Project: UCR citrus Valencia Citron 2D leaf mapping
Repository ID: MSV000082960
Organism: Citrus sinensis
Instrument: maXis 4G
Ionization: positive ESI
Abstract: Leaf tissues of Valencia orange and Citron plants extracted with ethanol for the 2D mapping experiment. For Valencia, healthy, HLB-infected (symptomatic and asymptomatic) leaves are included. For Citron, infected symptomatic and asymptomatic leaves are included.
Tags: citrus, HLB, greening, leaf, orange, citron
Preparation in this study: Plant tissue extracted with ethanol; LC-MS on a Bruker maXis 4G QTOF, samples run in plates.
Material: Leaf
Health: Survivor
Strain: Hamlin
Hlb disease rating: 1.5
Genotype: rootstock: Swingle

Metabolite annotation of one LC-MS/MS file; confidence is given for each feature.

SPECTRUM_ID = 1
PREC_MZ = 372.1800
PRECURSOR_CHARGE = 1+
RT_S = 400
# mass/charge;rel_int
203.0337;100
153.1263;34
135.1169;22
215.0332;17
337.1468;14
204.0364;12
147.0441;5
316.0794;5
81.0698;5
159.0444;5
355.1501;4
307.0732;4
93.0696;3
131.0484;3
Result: C21H26NO5+; most likely C21H22O5 as [M+NH4]+. No structure assigned.
Peaks: 215.0332 = C12H7O4+; 203.0337 = C11H7O4+; 159.0444 = C10H7O2+; 153.1263 = C10H17O+; 147.0441 = C9H7O2+; 135.1169 = C10H15+; 81.0698 = C6H9+
Chance of each structure for C21H22O5 [M+NH4]+: Epoxybergamottin, CC(=CCOc1c2ccoc2cc2oc(=O)ccc12)CCC1OC1(C)C: 17%; other: 83%

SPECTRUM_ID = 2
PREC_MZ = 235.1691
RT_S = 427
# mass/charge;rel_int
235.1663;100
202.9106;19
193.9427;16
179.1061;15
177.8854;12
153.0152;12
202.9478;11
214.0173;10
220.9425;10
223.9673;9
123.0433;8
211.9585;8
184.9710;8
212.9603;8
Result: No annotation.

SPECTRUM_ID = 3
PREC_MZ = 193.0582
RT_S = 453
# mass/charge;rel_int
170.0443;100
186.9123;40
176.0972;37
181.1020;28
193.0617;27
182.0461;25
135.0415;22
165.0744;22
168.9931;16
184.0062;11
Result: Unassigned.

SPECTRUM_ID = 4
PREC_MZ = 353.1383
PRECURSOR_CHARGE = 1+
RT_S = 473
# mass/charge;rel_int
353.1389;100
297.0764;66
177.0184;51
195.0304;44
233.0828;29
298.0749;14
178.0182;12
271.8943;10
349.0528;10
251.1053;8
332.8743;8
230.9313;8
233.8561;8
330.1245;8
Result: Composition C21H21O5+; not identified further. Possibly formed in the source.
Peaks: 353.1389 = C21H21O5+ precursor; 297.0764 = C17H13O5+ (C4H8 lost); 251.1053 = C17H15O2+; 195.0304 = C9H7O5+; 177.0184 = C9H5O4+

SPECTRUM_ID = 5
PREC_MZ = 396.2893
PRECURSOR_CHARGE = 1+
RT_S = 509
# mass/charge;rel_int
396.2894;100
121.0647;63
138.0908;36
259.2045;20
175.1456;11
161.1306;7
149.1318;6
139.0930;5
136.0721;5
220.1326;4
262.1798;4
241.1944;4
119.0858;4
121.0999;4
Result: C26H38NO2+; most likely C26H37NO2 as [M+H]+. No structure assigned.
Peaks: 396.2894 = C26H38NO2+ precursor; 262.1798 = C16H24NO2+; 259.2045 = C18H27O+; 241.1944 = C18H25+; 220.1326 = C13H18NO2+; 149.1318 = C11H17+; 138.0908 = C8H12NO+; 121.0999 = C9H13+; 121.0647 = C8H9O+; 119.0858 = C9H11+

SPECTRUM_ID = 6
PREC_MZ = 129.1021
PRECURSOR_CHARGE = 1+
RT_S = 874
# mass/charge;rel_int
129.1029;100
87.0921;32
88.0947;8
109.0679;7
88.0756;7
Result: C6H13N2O+; most likely C6H12N2O as [M+H]+. No structure assigned.
Peaks: 129.1029 = C6H13N2O+ precursor; 88.0756 = C4H10NO+ (C2H3N lost); 87.0921 = C4H11N2+ (C2H2O lost)
Chance of each structure for C6H12N2O [M+H]+: 1-Acetylpiperazine, CC(=O)N1CCNCC1: 15%; other: 85%
